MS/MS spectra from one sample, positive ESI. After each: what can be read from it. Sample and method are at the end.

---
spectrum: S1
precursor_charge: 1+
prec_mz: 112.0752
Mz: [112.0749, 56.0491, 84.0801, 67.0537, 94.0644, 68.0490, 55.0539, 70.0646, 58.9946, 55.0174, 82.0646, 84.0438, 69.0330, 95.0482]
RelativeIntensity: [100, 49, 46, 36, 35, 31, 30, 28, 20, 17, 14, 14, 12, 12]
ion: ["C6H10NO+ (precursor)", "C3H6N+ (C3H4O lost)", "C5H10N+ (CO lost)", "C5H7+ (CH3NO lost)", "C6H8N+ (H2O lost)", "C4H6N+ (C2H4O lost)", "C4H7+ (C2H3NO lost)", "C4H8N+ (C2H2O lost)", null, "C3H3O+ (C3H7N lost)", "C5H8N+ (CH2O lost)", "C4H6NO+ (C2H4 lost)", "C4H5O+ (C2H5N lost)", "C6H7O+ (NH3 lost)"]
Interpretation: The ion is C6H10NO+. It comes off at 11.5 min.

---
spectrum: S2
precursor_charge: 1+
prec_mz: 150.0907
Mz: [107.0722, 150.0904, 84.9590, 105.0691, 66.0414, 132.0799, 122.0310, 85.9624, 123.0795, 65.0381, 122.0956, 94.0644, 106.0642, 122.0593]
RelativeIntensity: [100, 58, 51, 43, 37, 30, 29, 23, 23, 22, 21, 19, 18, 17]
ion: ["C7H9N+•", "C9H12NO+ (precursor)", null, "C8H9+ (CH3NO lost)", null, "C9H10N+ (H2O lost)", null, null, "C8H11O+ (HCN lost)", "C5H5+ (C4H7NO lost)", "C8H12N+ (CO lost)", "C6H8N+ (C3H4O lost)", "C7H8N+ (C2H4O lost)", "C7H8NO+ (C2H4 lost)"]
Interpretation: Likely formula C9H11NO ([M+H]+, ion C9H12NO+). Class: Benzene and substituted derivatives. It comes off at 12.2 min.
Ranked candidates for C9H11NO [M+H]+: 7% N-(2,6-dimethylphenyl)formamide, Cc1cccc(C)c1NC=O | 7% N-(2,4-Dimethylphenyl)formamide, Cc1ccc(NC=O)c(C)c1 | 86% none of these

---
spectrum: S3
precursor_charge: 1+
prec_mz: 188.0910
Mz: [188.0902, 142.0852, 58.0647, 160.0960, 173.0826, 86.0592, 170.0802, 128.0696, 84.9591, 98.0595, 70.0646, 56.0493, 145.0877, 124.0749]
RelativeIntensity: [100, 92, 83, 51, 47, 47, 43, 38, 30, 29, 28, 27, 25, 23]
ion: ["C8H14NO4+ (precursor)", "C7H12NO2+ (CH2O2 lost)", "C3H8N+ (C5H6O4 lost)", "C7H14NO3+ (CO lost)", null, "C4H8NO+ (C4H6O3 lost)", "C8H12NO3+ (H2O lost)", "C6H10NO2+ (C2H4O2 lost)", null, "C5H8NO+ (C3H6O3 lost)", "C4H8N+ (C4H6O4 lost)", "C3H6N+ (C5H8O4 lost)", null, "C7H10NO+ (CH2O2 + H2O lost)"]
Interpretation: The ion is C8H14NO4+. It comes off at 11.7 min.

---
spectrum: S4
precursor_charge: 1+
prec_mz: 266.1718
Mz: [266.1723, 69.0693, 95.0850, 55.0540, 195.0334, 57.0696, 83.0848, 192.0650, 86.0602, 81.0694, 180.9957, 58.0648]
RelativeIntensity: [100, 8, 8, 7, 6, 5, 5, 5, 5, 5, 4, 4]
ion: ["C13H25NNaO3+ (precursor)", "C5H9+ (C8H16NNaO3 lost)", "C7H11+ (C6H14NNaO3 lost)", "C4H7+", null, "C4H9+", "C6H11+ (C7H14NNaO3 lost)", null, "C4H8NO+ (C9H17NaO2 lost)", "C6H9+ (C7H16NNaO3 lost)", null, "C3H8N+"]
Interpretation: The ion is C13H25NNaO3+. Another ion of the same compound would help confirm this. It comes off at 12.5 min.

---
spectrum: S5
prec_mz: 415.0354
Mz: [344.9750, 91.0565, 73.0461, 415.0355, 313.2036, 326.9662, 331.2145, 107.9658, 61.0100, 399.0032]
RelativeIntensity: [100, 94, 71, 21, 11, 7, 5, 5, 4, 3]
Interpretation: Not annotated. It comes off at 11.2 min.

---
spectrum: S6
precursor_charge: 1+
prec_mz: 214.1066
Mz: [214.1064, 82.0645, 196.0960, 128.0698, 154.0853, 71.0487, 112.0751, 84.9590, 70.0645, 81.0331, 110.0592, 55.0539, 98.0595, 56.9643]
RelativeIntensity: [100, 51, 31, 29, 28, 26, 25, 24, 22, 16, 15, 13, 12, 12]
ion: ["C10H16NO4+ (precursor)", "C5H8N+ (C5H8O4 lost)", "C10H14NO3+ (H2O lost)", "C6H10NO2+ (C4H6O2 lost)", "C8H12NO2+ (C2H4O2 lost)", "C4H7O+ (C6H9NO3 lost)", "C6H10NO+ (C4H6O3 lost)", null, "C4H8N+ (C6H8O4 lost)", "C5H5O+ (C5H11NO3 lost)", "C6H8NO+ (C4H8O3 lost)", "C4H7+ (C6H9NO4 lost)", "C5H8NO+ (C5H8O3 lost)", null]
Interpretation: The ion is C10H16NO4+. It comes off at 8.4 min.

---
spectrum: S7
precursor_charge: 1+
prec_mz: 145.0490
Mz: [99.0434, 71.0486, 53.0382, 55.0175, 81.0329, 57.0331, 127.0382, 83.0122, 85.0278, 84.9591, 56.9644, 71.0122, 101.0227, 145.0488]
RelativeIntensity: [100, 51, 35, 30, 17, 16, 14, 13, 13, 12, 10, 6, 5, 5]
ion: ["C5H7O2+ (CH2O2 lost)", "C4H7O+ (C2H2O3 lost)", "C4H5+ (C2H4O4 lost)", "C3H3O+ (C3H6O3 lost)", "C5H5O+ (CH2O2 + H2O lost)", "C3H5O+ (C3H4O3 lost)", "C6H7O3+ (H2O lost)", null, "C4H5O2+ (C2H4O2 lost)", null, null, "C3H3O2+ (C3H6O2 lost)", "C4H5O3+ (C2H4O lost)", "C6H9O4+ (precursor)"]
Interpretation: Level 3: related to the [M+H-H2O]+ ion of Monomethyl glutaric acid, COC(=O)CCCC(=O)O, with +O (+15.9949 Da). That gives C6H9O4+. The formula is firmer than the structure. It comes off at 6.7 min.

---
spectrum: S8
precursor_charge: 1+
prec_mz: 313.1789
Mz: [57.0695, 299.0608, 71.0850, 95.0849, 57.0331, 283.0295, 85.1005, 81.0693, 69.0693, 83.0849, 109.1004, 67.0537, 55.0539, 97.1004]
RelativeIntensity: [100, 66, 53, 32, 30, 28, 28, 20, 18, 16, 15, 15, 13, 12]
ion: ["C4H9+", null, "C5H11+", "C7H11+", "C3H5O+", null, "C6H13+", "C6H9+", "C5H9+", "C6H11+", "C8H13+", "C5H7+", "C4H7+", "C7H13+"]
Interpretation: The ion is C20H25O3+. It comes off at 12.6 min.

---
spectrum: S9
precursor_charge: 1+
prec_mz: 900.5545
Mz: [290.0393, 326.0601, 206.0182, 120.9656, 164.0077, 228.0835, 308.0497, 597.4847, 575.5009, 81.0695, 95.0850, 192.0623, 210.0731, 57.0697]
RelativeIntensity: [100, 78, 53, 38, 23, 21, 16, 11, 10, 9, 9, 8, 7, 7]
ion: ["C14H10O7+•", "C14H14O9+•", "C4H10NNaO5P+", null, "C2H8NNaO4P+", "C8H15NNaO5+", "C14H12O8+•", "C39H65O4+", "C37H67O4+", "C6H9+", "C7H11+", "C8H11NNaO3+", "C8H13NNaO4+", "C4H9+"]
Interpretation: Likely formula C45H84NO13P ([M+Na]+, ion C45H84NNaO13P+). Class: Glycerophospholipids. It comes off at 12.4 min.
Ranked candidates for C45H84NO13P [M+Na]+: 38% CCCCCC=CCC=CCCCCCCCC(=O)OC(COC(=O)CCCCCCCCCCCCCCC)COP(=O)(O)OCCNCC1(O)OCC(O)C(O)C1O | 4% CCCCCC=CCC=CCCCCCCCC(=O)OC(COC(=O)CCCCCCCCCCCCCCC)COP(=O)(O)OCCNC1OC(CO)C(O)C(O)C1O | 58% none of these

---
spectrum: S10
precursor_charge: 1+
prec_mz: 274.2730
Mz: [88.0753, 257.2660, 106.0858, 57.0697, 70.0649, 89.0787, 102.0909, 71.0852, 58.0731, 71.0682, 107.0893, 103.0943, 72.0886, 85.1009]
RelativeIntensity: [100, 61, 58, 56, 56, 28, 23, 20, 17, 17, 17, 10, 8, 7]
ion: [null, null, null, "C4H9+", null, null, null, "C5H11+", null, null, null, null, null, "C6H13+ (C10H23NO2 lost)"]
Interpretation: The ion is C16H36NO2+. It comes off at 12.4 min.

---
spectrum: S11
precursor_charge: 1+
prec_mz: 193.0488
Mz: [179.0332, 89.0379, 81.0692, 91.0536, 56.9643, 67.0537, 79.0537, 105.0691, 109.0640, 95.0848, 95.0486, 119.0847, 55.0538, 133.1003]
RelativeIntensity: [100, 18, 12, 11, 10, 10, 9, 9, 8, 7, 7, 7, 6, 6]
ion: ["C9H7O4+ (CH2 lost)", "C7H5+ (C3H4O4 lost)", null, "C7H7+ (C3H2O4 lost)", null, null, "C6H7+ (C4H2O4 lost)", "C8H9+ (C2O4 lost)", "C7H9O+ (C3O3 lost)", null, "C6H7O+ (C4H2O3 lost)", null, null, null]
Interpretation: The ion is C10H9O4+. It comes off at 11.4 min.

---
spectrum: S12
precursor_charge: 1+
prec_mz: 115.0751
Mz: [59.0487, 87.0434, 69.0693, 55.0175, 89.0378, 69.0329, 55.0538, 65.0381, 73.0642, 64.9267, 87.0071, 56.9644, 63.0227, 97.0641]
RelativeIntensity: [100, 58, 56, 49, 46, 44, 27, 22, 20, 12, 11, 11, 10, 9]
ion: ["C3H7O+ (C3H4O lost)", "C4H7O2+ (C2H4 lost)", "C5H9+ (CH2O2 lost)", "C3H3O+ (C3H8O lost)", null, "C4H5O+ (C2H6O lost)", "C4H7+ (C2H4O2 lost)", "C5H5+ (CH6O2 lost)", "C4H9O+ (C2H2O lost)", null, null, null, "C5H3+ (CH8O2 lost)", "C6H9O+ (H2O lost)"]
Interpretation: Likely formula C6H10O2 ([M+H]+, ion C6H11O2+). It comes off at 7.3 min.
Ranked candidates for C6H10O2 [M+H]+: 13% 5-Hexanolide, CC1CCCC(=O)O1 | 9% 3-hexenoic acid, CCC=CCC(=O)O | 5% 2,2-dimethyl-3-butenoic acid, C=CC(C)(C)C(=O)O | 4% 4-Methyl-3-pentenoic acid, CC(C)=CCC(=O)O | 69% none of these

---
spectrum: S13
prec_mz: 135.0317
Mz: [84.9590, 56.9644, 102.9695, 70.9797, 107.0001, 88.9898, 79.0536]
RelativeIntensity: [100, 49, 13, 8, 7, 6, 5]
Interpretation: Unknown. It comes off at 7.3 min.

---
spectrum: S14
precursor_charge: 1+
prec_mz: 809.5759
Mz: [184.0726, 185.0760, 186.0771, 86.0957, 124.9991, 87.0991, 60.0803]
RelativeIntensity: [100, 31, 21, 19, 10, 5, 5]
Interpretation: Unassigned. It comes off at 12.6 min.

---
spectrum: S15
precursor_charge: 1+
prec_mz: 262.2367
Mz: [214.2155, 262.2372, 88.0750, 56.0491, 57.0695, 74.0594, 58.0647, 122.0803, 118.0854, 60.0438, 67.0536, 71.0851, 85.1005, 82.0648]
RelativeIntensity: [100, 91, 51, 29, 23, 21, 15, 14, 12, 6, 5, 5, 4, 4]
ion: ["C13H28NO+ (CH4O2 lost)", "C14H32NO3+ (precursor)", "C4H10NO+ (C10H22O2 lost)", "C3H6N+", "C4H9+", "C3H8NO+ (C11H24O2 lost)", "C3H8N+", "C4H12NO3+ (C10H20 lost)", "C5H12NO2+ (C9H20O lost)", "C2H6NO+", "C5H7+ (C9H25NO3 lost)", "C5H11+ (C9H21NO3 lost)", "C6H13+ (C8H19NO3 lost)", null]
Interpretation: The ion is C14H32NO3+. It comes off at 12.3 min.

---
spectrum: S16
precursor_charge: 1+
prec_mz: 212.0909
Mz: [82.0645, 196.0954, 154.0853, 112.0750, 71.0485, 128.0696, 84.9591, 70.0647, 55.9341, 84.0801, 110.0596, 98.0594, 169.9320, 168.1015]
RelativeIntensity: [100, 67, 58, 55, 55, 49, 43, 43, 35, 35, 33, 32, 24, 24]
ion: ["C5H8N+ (C5H6O4 lost)", null, "C8H12NO2+ (C2H2O2 lost)", "C6H10NO+ (C4H4O3 lost)", "C4H7O+ (C6H7NO3 lost)", "C6H10NO2+ (C4H4O2 lost)", null, "C4H8N+ (C6H6O4 lost)", null, "C5H10N+ (C5H4O4 lost)", "C6H8NO+ (C4H6O3 lost)", "C5H8NO+ (C5H6O3 lost)", null, "C9H14NO2+ (CO2 lost)"]
Interpretation: The ion is C10H14NO4+. It comes off at 5.1 min.

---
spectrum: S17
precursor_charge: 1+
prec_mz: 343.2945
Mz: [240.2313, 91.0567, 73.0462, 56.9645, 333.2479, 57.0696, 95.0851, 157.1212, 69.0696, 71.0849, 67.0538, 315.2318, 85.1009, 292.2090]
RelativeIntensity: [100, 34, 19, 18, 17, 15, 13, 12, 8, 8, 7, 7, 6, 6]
ion: ["C15H30NO+ (C4H9NO2 lost)", null, null, null, null, "C4H9+", "C7H11+", "C9H17O2+ (C10H22N2O lost)", "C5H9+", "C5H11+", "C5H7+", null, "C6H13+", null]
Interpretation: The ion is C19H39N2O3+. Class: Carboxylic acids and derivatives. It comes off at 12.6 min.

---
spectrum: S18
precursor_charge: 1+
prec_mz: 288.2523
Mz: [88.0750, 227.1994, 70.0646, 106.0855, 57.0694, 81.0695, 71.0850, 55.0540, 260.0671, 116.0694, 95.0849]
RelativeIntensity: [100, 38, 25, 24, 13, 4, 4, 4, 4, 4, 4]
ion: ["C4H10NO+", "C14H27O2+ (C2H7NO lost)", "C4H8N+", "C4H12NO2+ (C12H22O lost)", "C4H9+", "C6H9+", "C5H11+", "C4H7+", null, null, "C7H11+ (C9H23NO3 lost)"]
Interpretation: [M+H]+ of Lauryl diethanolamide (C16H33NO3); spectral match. CCCCCCCCCCCC(=O)N(CCO)CCO Branching and double-bond position are not determined by this spectrum. It comes off at 12.4 min.

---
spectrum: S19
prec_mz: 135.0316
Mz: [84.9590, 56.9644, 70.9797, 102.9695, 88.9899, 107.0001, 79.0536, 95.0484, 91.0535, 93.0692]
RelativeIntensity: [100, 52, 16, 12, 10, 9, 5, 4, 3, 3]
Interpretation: Unknown. It comes off at 8.8 min.

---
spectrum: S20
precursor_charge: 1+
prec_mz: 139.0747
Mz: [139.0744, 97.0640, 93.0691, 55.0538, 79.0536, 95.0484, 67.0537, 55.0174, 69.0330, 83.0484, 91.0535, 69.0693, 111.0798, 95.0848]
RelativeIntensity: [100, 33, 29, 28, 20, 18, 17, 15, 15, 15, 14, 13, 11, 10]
ion: ["C8H11O2+ (precursor)", "C6H9O+ (C2H2O lost)", "C7H9+ (CH2O2 lost)", "C4H7+ (C4H4O2 lost)", "C6H7+ (C2H4O2 lost)", "C6H7O+ (C2H4O lost)", "C5H7+ (C3H4O2 lost)", "C3H3O+ (C5H8O lost)", "C4H5O+ (C4H6O lost)", "C5H7O+ (C3H4O lost)", "C7H7+ (CH4O2 lost)", "C5H9+ (C3H2O2 lost)", "C7H11O+ (CO lost)", "C7H11+ (CO2 lost)"]
Interpretation: Likely formula C8H10O2 ([M+H]+, ion C8H11O2+). It comes off at 12.4 min.

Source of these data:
Mass spectrometer: Orbitrap Fusion Lumos
Study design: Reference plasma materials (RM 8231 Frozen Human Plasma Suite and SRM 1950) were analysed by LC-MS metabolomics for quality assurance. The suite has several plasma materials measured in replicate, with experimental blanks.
Method: C18 HSS T3, positive mode
Run type: blank
Data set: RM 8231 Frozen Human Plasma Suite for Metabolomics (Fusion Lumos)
